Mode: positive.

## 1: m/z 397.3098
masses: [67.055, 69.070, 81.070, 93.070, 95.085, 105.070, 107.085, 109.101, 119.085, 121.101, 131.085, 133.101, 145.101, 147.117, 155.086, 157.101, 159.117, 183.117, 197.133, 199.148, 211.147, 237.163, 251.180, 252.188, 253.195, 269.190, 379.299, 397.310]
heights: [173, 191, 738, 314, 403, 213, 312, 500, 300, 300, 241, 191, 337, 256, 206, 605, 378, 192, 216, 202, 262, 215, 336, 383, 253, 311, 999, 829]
assignment: ["C5H7+", "C5H9+", "C6H9+", "C7H9+", "C7H11+", "C8H9+", "C8H11+", "C8H13+", "C9H11+", "C9H13+", "C10H11+", "C10H13+", "C11H13+", "C11H15+", "C12H11+", "C12H13+", "C12H15+", "C14H15+", "C15H17+", "C15H19+ loss of C12H22O2", "C16H19+ loss of C11H22O2", "C18H21+ loss of C9H20O2", "C19H23+ loss of C8H18O2", "C19H24+•", "C19H25+ loss of C8H16O2", "C19H25O+ loss of C8H16O", "C27H39O+ loss of H2O", "C27H41O2+ (precursor)"]
Result: Ion formula C27H41O2+; adduct and structure open. Class: Steroids and steroid derivatives. Elutes at 4.0 min.

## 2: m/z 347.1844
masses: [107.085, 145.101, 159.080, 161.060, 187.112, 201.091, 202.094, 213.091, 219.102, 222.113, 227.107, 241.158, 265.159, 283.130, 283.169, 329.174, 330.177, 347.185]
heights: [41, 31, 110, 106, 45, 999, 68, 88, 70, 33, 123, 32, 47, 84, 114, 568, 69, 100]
assignment: ["C8H11+", null, "C11H11O+ loss of C9H16O4", "C10H9O2+ loss of C10H18O3", "C13H15O+ loss of C7H12O4", "C13H13O2+ loss of C7H14O3", null, "C14H13O2+ loss of C6H14O3", "C13H15O3+ loss of C7H12O2", null, "C15H15O2+ loss of C5H12O3", null, "C19H21O+ loss of CH6O4", null, "C19H23O2+ loss of CH2O2 + H2O", "C20H25O4+ loss of H2O", null, "C20H27O5+ (precursor)"]
Result: Ion formula C20H27O5+; adduct and structure open. Class: Prenol lipids. Elutes at 4.0 min.

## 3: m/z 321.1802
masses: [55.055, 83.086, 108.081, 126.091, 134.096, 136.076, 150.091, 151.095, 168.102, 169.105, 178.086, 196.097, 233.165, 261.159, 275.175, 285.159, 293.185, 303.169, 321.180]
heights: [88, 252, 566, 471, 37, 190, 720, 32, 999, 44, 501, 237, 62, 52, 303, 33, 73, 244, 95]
assignment: ["C4H7+", "C6H11+", "C7H10N+", "C7H12NO+ loss of C10H13NO3", null, "C8H10NO+ loss of C9H15NO3", "C9H12NO+ loss of C8H13NO3", null, "C9H14NO2+ loss of C8H11NO2", null, "C10H12NO2+ loss of C7H13NO2", "C10H14NO3+ loss of C7H11NO", "C14H21N2O+ loss of C3H4O3", "C15H21N2O2+ loss of C2H4O2", "C16H23N2O2+ loss of CH2O2", null, "C16H25N2O3+ loss of CO", "C17H23N2O3+ loss of H2O", "C17H25N2O4+ (precursor)"]
Result: Ion formula C17H25N2O4+; adduct and structure open. Elutes at 3.7 min.

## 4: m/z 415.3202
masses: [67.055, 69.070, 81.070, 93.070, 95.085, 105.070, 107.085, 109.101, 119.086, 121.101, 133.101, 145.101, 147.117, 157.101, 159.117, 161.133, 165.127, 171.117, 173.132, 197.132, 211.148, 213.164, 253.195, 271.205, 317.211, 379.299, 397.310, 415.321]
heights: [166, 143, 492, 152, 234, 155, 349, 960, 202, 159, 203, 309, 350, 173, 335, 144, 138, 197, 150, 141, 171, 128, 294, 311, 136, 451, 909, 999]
assignment: ["C5H7+", "C5H9+", "C6H9+", "C7H9+", "C7H11+", "C8H9+", "C8H11+", "C8H13+", "C9H11+", "C9H13+", "C10H13+", "C11H13+", "C11H15+", "C12H13+", "C12H15+", "C12H17+", null, "C13H15+", "C13H17+", null, "C16H19+", "C16H21+", "C19H25+ loss of C8H18O3", null, null, "C27H39O+ loss of 2 H2O", "C27H41O2+ loss of H2O", "C27H43O3+ (precursor)"]
Result: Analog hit: cholestan-6-oxo-3,5-diol (LMST01010126) | CC(C)CCCC(C)C1CCC2C3CC(=O)C4(O)CC(O)CCC4(C)C3CCC12C | [M+H-H2O]+ | delta +13.9793 | +O -H2. That gives C27H43O3+. The scaffold is a hypothesis. Elutes at 3.6 min.

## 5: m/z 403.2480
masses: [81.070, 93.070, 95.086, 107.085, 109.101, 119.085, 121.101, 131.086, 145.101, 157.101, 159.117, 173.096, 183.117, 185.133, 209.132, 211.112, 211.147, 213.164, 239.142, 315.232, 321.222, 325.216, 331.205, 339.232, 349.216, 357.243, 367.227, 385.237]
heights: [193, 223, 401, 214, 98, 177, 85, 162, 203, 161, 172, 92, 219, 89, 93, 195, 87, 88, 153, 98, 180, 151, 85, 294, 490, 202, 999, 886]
assignment: ["C6H9+", "C7H9+", "C7H11+", "C8H11+", "C8H13+", "C9H11+", "C9H13+", "C10H11+", "C11H13+", "C12H13+", "C12H15+", "C12H13O+", "C14H15+", "C14H17+", "C16H17+ loss of C8H18O5", "C15H15O+ loss of C9H20O4", "C16H19+ loss of C8H16O5", "C16H21+ loss of C8H14O5", "C17H19O+ loss of C7H16O4", "C21H31O2+ loss of C3H4O3", "C23H29O+ loss of CH6O4", "C22H29O2+ loss of C2H6O3", "C24H27O+ loss of H8O4", "C23H31O2+ loss of CH2O2 + H2O", "C24H29O2+ loss of 3 H2O", "C23H33O3+ loss of CH2O2", "C24H31O3+ loss of 2 H2O", "C24H33O4+ loss of H2O"]
Result: Ion formula C24H35O5+; adduct and structure open. Class: Steroids and steroid derivatives. Elutes at 3.5 min.

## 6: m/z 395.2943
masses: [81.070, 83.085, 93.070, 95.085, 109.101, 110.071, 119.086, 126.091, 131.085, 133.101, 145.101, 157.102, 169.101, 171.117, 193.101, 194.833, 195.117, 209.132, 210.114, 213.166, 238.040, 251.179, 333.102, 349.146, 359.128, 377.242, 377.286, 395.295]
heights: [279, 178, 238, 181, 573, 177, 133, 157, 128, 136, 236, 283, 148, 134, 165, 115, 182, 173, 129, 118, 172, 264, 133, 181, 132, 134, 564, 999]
assignment: ["C6H9+", "C6H11+", "C7H9+", "C7H11+", "C8H13+", null, "C9H11+", null, "C10H11+", "C10H13+", "C11H13+", "C12H13+", "C13H13+", "C13H15+", "C15H13+", null, "C15H15+", "C16H17+ loss of C11H22O2", null, null, null, "C19H23+ loss of C8H16O2", null, null, null, null, null, "C27H39O2+ (precursor)"]
Result: Ion formula C27H39O2+; adduct and structure open. Elutes at 3.5 min.
Structure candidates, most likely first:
Calcipotriol, C=C1C(=CC=C2CCCC3(C)C2CCC3C(C)C=CC(O)C2CC2)CC(O)CC1O as [M+H-H2O]+ (0.19)
CC(CCC(=O)C(C)(C)O)C1CCC2C3=CC=C4CC(O)CC(O)C4(C)C3CCC21C as [M+H-2H2O]+ (0.11)
Cryptogenin, CC(CO)CCC(=O)C(C)C1C(=O)CC2C3CC=C4CC(O)CCC4(C)C3CCC21C as [M+H-2H2O]+ (0.05)
something else (0.65)

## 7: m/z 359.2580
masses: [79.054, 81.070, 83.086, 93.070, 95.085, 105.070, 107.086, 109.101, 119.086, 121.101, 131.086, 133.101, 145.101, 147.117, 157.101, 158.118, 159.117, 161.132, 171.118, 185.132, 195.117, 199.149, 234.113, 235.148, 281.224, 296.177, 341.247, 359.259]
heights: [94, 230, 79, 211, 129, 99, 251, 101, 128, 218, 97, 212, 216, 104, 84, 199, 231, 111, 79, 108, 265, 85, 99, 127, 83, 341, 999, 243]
assignment: ["C6H7+", "C6H9+", "C6H11+", "C7H9+", "C7H11+", "C8H9+", "C8H11+", "C8H13+", "C9H11+", "C9H13+", "C10H11+", "C10H13+", "C11H13+", "C11H15+", "C12H13+", null, "C12H15+", "C12H17+ loss of C11H18O3", null, "C14H17+ loss of C9H18O3", "C15H15+ loss of C8H20O3", null, null, null, null, null, "C23H33O2+ loss of H2O", "C23H35O3+ (precursor)"]
Result: Ion formula C23H35O3+; adduct and structure open. Class: Steroids and steroid derivatives. Elutes at 3.9 min.

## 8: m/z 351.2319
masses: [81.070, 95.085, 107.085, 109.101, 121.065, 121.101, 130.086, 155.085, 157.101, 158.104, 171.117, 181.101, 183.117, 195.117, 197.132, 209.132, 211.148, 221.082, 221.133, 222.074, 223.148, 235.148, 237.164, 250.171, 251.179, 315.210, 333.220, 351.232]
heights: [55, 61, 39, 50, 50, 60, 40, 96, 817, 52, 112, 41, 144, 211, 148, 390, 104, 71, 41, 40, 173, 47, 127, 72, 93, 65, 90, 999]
assignment: ["C6H9+", "C7H11+", "C8H11+", "C8H13+", "C8H9O+", "C9H13+", null, "C12H11+ loss of C12H20O2", "C12H13+ loss of C12H18O2", null, "C13H15+ loss of C11H16O2", "C14H13+ loss of C10H18O2", "C14H15+ loss of C10H16O2", "C15H15+ loss of C9H16O2", "C15H17+ loss of C9H14O2", "C16H17+ loss of C8H14O2", "C16H19+ loss of C8H12O2", null, "C17H17+ loss of C7H14O2", null, "C17H19+ loss of C7H12O2", "C18H19+ loss of C6H12O2", "C18H21+ loss of C6H10O2", null, "C19H23+ loss of C5H8O2", "C24H27+ loss of 2 H2O", "C24H29O+ loss of H2O", "C24H31O2+ (precursor)"]
Result: Ion formula C24H31O2+; adduct and structure open. Elutes at 3.9 min.

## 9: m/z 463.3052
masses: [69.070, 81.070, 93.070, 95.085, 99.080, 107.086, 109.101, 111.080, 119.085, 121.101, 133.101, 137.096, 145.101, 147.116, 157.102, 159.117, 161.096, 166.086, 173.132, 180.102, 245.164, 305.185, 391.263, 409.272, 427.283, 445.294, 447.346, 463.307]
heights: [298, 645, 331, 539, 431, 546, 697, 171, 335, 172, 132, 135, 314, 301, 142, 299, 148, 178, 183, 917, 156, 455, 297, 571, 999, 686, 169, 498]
assignment: ["C5H9+", "C6H9+", "C7H9+", "C7H11+", "C6H11O+", "C8H11+", "C8H13+", "C7H11O+", "C9H11+", "C9H13+", "C10H13+", "C9H13O+", "C11H13+", "C11H15+", "C12H13+", "C12H15+", "C11H13O+", null, "C13H17+", null, null, null, "C27H35O2+ loss of H8O4", "C27H37O3+ loss of 3 H2O", "C27H39O4+ loss of 2 H2O", "C27H41O5+ loss of H2O", null, "C27H43O6+ (precursor)"]
Result: Ion formula C27H43O6+; adduct and structure open. Elutes at 3.7 min.

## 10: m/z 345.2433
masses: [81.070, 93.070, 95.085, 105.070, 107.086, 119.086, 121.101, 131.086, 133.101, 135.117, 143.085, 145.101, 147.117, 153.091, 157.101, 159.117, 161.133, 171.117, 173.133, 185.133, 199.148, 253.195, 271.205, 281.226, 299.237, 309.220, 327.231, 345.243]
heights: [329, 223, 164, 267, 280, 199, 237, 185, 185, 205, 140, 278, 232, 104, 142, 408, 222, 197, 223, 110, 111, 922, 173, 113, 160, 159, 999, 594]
assignment: ["C6H9+", "C7H9+", "C7H11+", "C8H9+", "C8H11+", "C9H11+", "C9H13+", "C10H11+", "C10H13+", "C10H15+", "C11H11+", "C11H13+", "C11H15+ loss of C11H18O3", "C9H13O2+ loss of C13H20O", "C12H13+ loss of C10H20O3", "C12H15+ loss of C10H18O3", "C12H17+ loss of C10H16O3", "C13H15+ loss of C9H18O3", "C13H17+ loss of C9H16O3", "C14H17+ loss of C8H16O3", "C15H19+ loss of C7H14O3", "C19H25+ loss of C3H8O3", "C19H27O+ loss of C3H6O2", "C21H29+ loss of CH2O2 + H2O", "C21H31O+ loss of CH2O2", "C22H29O+ loss of 2 H2O", "C22H31O2+ loss of H2O", "C22H33O3+ (precursor)"]
Result: Ion formula C22H33O3+; adduct and structure open. Elutes at 3.6 min.

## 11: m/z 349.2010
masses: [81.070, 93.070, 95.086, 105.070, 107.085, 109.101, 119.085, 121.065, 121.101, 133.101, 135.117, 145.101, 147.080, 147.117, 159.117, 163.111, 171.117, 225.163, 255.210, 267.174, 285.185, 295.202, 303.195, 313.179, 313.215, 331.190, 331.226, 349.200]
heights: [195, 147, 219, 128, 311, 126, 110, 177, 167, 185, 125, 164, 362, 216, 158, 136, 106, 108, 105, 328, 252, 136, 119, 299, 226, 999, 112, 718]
assignment: ["C6H9+", "C7H9+", "C7H11+", "C8H9+", "C8H11+", "C8H13+", "C9H11+", "C8H9O+", "C9H13+", "C10H13+", "C10H15+", "C11H13+", "C10H11O+", "C11H15+", "C12H15+ loss of C8H14O5", "C11H15O+ loss of C9H14O4", "C13H15+ loss of C7H14O5", "C17H21+ loss of C3H8O5", null, "C19H23O+ loss of CH6O4", "C19H25O2+ loss of CH2O2 + H2O", null, "C19H27O3+ loss of CH2O2", "C20H25O3+ loss of 2 H2O", null, "C20H27O4+ loss of H2O", null, "C20H29O5+ (precursor)"]
Result: Ion formula C20H29O5+; adduct and structure open. Elutes at 3.7 min.

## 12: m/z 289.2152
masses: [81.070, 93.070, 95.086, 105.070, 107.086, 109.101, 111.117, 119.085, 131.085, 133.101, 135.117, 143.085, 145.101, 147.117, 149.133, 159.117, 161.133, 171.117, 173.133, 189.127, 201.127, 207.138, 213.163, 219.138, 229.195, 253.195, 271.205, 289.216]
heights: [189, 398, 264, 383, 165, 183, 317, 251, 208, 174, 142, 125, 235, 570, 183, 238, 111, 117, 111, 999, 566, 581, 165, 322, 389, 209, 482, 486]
assignment: ["C6H9+", "C7H9+ loss of C12H20O2", "C7H11+ loss of C12H18O2", "C8H9+ loss of C11H20O2", "C8H11+ loss of C11H18O2", "C8H13+ loss of C11H16O2", "C8H15+ loss of C11H14O2", "C9H11+ loss of C10H18O2", "C10H11+ loss of C9H18O2", "C10H13+ loss of C9H16O2", "C10H15+ loss of C9H14O2", "C11H11+ loss of C8H18O2", "C11H13+ loss of C8H16O2", "C11H15+ loss of C8H14O2", "C11H17+ loss of C8H12O2", "C12H15+ loss of C7H14O2", "C12H17+ loss of C7H12O2", "C13H15+ loss of C6H14O2", "C13H17+ loss of C6H12O2", "C13H17O+ loss of C6H12O", "C14H17O+ loss of C5H12O", "C13H19O2+ loss of C6H10", "C16H21+ loss of C3H8O2", "C14H19O2+ loss of C5H10", "C17H25+ loss of C2H4O2", "C19H25+ loss of 2 H2O", "C19H27O+ loss of H2O", "C19H29O2+ (precursor)"]
Result: Ion formula C19H29O2+; adduct and structure open. Elutes at 3.9 min.

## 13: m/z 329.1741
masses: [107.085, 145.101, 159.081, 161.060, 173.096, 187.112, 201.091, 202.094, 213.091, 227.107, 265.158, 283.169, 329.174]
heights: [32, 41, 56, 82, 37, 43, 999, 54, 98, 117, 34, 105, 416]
assignment: ["C8H11+", null, null, "C10H9O2+ loss of C10H16O2", "C12H13O+ loss of C8H12O3", "C13H15O+ loss of C7H10O3", "C13H13O2+ loss of C7H12O2", null, "C14H13O2+ loss of C6H12O2", "C15H15O2+ loss of C5H10O2", "C19H21O+ loss of CH2O2 + H2O", "C19H23O2+ loss of CH2O2", "C20H25O4+ (precursor)"]
Result: Level 3: related to the [M+H]+ ion of 1,4a-dimethyl-9-oxo-7-propan-2-yl-3,4,10,10a-tetrahydro-2H-phenanthrene-1-carboxylic acid, CC(C)c1ccc2c(c1)C(=O)CC1C(C)(C(=O)O)CCCC21C, with +O -H2 (+13.9793 Da). Formula C20H24O4, [M+H]+. Reads as CH2 oxidized to a carbonyl. The link is tentative. Elutes at 4.0 min.

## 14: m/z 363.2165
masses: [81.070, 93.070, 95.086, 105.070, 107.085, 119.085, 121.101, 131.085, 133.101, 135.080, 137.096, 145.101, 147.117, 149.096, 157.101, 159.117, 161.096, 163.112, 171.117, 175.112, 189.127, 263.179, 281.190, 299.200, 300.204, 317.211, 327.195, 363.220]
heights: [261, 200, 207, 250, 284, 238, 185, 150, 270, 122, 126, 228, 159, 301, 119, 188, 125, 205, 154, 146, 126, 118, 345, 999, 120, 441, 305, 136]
assignment: ["C6H9+", "C7H9+", "C7H11+", "C8H9+", "C8H11+", "C9H11+", "C9H13+", "C10H11+", "C10H13+", "C9H11O+", "C9H13O+", "C11H13+", "C11H15+", "C10H13O+", "C12H13+", "C12H15+", "C11H13O+", "C11H15O+", "C13H15+ loss of C8H16O5", "C12H15O+ loss of C9H16O4", "C13H17O+ loss of C8H14O4", "C20H23+ loss of CH8O5", "C20H25O+ loss of CH6O4", "C20H27O2+ loss of CH2O2 + H2O", null, "C20H29O3+ loss of CH2O2", "C21H27O3+ loss of 2 H2O", "C21H31O5+ (precursor)"]
Result: Likely formula C21H30O5 ([M+H]+, ion C21H31O5+). Elutes at 3.5 min.

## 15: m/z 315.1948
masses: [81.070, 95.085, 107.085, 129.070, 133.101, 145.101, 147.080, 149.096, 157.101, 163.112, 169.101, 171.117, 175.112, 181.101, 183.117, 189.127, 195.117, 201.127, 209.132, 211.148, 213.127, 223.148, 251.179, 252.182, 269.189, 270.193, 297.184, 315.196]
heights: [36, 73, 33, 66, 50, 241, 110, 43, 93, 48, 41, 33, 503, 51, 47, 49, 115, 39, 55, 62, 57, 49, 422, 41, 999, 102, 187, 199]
assignment: [null, "C7H11+", null, "C10H9+ loss of C10H18O3", "C10H13+ loss of C10H14O3", "C11H13+ loss of C9H14O3", "C10H11O+ loss of C10H16O2", "C10H13O+ loss of C10H14O2", "C12H13+ loss of C8H14O3", "C11H15O+ loss of C9H12O2", "C13H13+ loss of C7H14O3", null, "C12H15O+ loss of C8H12O2", "C14H13+ loss of C6H14O3", "C14H15+ loss of C6H12O3", "C13H17O+ loss of C7H10O2", "C15H15+ loss of C5H12O3", null, "C16H17+ loss of C4H10O3", "C16H19+ loss of C4H8O3", "C15H17O+ loss of C5H10O2", "C17H19+ loss of C3H8O3", "C19H23+ loss of CH2O2 + H2O", null, "C19H25O+ loss of CH2O2", null, "C20H25O2+ loss of H2O", "C20H27O3+ (precursor)"]
Result: Ion formula C20H27O3+; adduct and structure open. Elutes at 4.0 min.

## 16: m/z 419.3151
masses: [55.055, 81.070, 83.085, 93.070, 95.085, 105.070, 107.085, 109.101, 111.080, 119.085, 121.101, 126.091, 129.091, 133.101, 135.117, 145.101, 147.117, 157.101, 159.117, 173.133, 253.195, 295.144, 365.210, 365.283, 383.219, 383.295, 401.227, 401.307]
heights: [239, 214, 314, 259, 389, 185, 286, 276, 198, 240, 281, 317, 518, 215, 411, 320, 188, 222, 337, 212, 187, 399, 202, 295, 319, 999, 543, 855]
assignment: ["C4H7+", "C6H9+", "C6H11+", "C7H9+", "C7H11+", "C8H9+", "C8H11+", "C8H13+", "C7H11O+", "C9H11+", "C9H13+", null, "C7H13O2+", "C10H13+", "C10H15+", "C11H13+", "C11H15+", "C12H13+", "C12H15+", "C13H17+", null, null, null, "C26H37O+ loss of 3 H2O", null, "C26H39O2+ loss of 2 H2O", null, null]
Result: Ion formula C26H43O4+; adduct and structure open. Class: Steroids and steroid derivatives. Elutes at 3.9 min.
Structure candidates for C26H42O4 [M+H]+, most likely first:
C=C1C(=CC=C2CCCC3(C)C2CCC3C(O)CCCC(C)(C)O)CC(O)CC1O (0.06)
C=C1C(=CC=C2CCCC3(C)C2CCC3C(C)CCC(C)(O)CO)CC(O)CC1O (0.05)
CC(C=CC(C)C1CC(O)C2=C3CC(O)C4CC(O)CCC4(C)C3CCC21C)CO (0.03)
something else (0.86)

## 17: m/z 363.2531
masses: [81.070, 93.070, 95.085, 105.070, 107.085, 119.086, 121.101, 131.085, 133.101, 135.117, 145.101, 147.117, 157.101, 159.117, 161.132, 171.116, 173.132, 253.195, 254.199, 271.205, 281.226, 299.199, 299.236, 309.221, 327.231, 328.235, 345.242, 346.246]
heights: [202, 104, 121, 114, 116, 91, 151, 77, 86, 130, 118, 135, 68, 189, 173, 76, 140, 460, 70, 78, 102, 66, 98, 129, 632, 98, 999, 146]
assignment: ["C6H9+", "C7H9+", "C7H11+", "C8H9+", "C8H11+", "C9H11+", "C9H13+", "C10H11+", "C10H13+", "C10H15+", "C11H13+", "C11H15+", "C12H13+", "C12H15+", "C12H17+", "C13H15+ loss of C9H20O4", "C13H17+ loss of C9H18O4", null, null, null, null, null, "C21H31O+ loss of CH2O2 + H2O", "C22H29O+ loss of 3 H2O", "C22H31O2+ loss of 2 H2O", null, "C22H33O3+ loss of H2O", null]
Result: Level 3: related to the [M+H-H2O]+ ion of aphidicolin, CC1(CO)C(O)CCC2(C)C1CCC1CC3CC12CCC3(O)CO, with +C2H2O (+42.0106 Da). That gives C22H35O4+. Treat the relationship as a lead only. Elutes at 3.6 min.

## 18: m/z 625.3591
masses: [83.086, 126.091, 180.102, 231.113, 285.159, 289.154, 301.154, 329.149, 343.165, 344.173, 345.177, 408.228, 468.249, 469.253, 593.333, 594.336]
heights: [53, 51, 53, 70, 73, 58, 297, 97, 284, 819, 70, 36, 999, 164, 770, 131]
assignment: ["C6H11+", "C7H12NO+", "C10H14NO2+", "C13H15N2O2+", "C17H21N2O2+", "C16H21N2O3+", "C17H21N2O3+", "C18H21N2O4+", "C19H23N2O4+", "C19H24N2O4+•", null, null, "C26H34N3O5+ loss of C8H15NO2", null, "C33H45N4O6+ loss of CH4O", null]
Result: Likely formula C34H48N4O7 ([M+H]+, ion C34H49N4O7+). Class: Tetrapyrroles and derivatives. Elutes at 3.9 min.

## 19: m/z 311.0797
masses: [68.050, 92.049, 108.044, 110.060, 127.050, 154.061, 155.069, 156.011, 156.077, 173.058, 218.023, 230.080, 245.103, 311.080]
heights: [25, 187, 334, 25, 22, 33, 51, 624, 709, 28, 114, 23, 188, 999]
assignment: [null, "C6H6N+", "C6H6NO+", "C6H8NO+", "C5H7N2O2+ loss of C7H8N2O2S", "C6H8N3O2+ loss of C6H7NO2S", null, "C6H6NO2S+ loss of C6H9N3O2", "C6H10N3O2+ loss of C6H5NO2S", null, "C6H8N3O4S+ loss of C6H7N", null, "C12H13N4O2+ loss of H2O2S", "C12H15N4O4S+ (precursor)"]
Result: Putatively Sulfadimethoxine (C12H14N4O4S, [M+H]+): COc1cc(NS(=O)(=O)c2ccc(N)cc2)nc(OC)n1 Alternative with the same formula: Sulfadoxine (COc1ncnc(NS(=O)(=O)c2ccc(N)cc2)c1OC). (Benzenoids > Benzene and substituted derivatives). Elutes at 3.6 min.

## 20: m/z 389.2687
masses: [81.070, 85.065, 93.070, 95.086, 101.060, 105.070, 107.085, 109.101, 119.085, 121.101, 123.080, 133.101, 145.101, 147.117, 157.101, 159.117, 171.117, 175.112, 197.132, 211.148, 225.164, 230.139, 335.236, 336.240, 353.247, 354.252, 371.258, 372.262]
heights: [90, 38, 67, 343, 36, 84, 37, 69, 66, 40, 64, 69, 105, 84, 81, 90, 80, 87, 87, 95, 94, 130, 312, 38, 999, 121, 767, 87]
assignment: ["C6H9+", null, "C7H9+", "C7H11+", null, "C8H9+", null, "C8H13+", "C9H11+", null, "C8H11O+", "C10H13+", "C11H13+", "C11H15+", "C12H13+", "C12H15+", "C13H15+", "C12H15O+", "C15H17+ loss of C9H20O4", "C16H19+ loss of C8H18O4", "C17H21+ loss of C7H16O4", null, "C24H31O+ loss of 3 H2O", null, "C24H33O2+ loss of 2 H2O", null, "C24H35O3+ loss of H2O", null]
Result: Ion formula C24H37O4+; adduct and structure open. Class: Steroids and steroid derivatives. Elutes at 3.4 min.

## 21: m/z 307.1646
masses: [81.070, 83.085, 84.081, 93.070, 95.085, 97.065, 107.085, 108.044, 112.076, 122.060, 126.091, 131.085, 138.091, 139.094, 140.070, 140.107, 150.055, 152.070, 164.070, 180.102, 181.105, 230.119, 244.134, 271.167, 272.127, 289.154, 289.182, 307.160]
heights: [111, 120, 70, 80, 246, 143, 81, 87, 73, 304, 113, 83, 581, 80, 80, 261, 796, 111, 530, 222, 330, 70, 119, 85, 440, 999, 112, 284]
assignment: ["C6H9+", "C6H11+", "C5H10N+", "C7H9+", "C7H11+", "C6H9O+", "C8H11+", "C6H6NO+ loss of C10H17NO3", "C6H10NO+ loss of C10H13NO3", "C7H8NO+ loss of C9H15NO3", "C7H12NO+ loss of C9H11NO3", "C10H11+ loss of C6H12N2O4", "C8H12NO+ loss of C8H11NO3", null, "C7H10NO2+ loss of C9H13NO2", "C8H14NO+ loss of C8H9NO3", "C8H8NO2+ loss of C8H15NO2", "C8H10NO2+ loss of C8H13NO2", "C9H10NO2+ loss of C7H13NO2", "C10H14NO2+ loss of C6H9NO2", null, null, "C15H18NO2+ loss of CH5NO2", null, "C16H18NO3+ loss of H2O + NH3", "C16H21N2O3+ loss of H2O", null, null]
Result: Ion formula C16H23N2O4+; adduct and structure open. Elutes at 3.6 min.

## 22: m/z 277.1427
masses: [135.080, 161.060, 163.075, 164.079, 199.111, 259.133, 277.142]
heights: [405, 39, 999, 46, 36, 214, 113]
assignment: ["C9H11O+ loss of C7H10O3", null, "C10H11O2+ loss of C6H10O2", null, null, "C16H19O3+ loss of H2O", "C16H21O4+ (precursor)"]
Result: Ion formula C16H21O4+; adduct and structure open. Elutes at 3.7 min.

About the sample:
Source: Rattus norvegicus
Mass spectrometer: maXis
Preparation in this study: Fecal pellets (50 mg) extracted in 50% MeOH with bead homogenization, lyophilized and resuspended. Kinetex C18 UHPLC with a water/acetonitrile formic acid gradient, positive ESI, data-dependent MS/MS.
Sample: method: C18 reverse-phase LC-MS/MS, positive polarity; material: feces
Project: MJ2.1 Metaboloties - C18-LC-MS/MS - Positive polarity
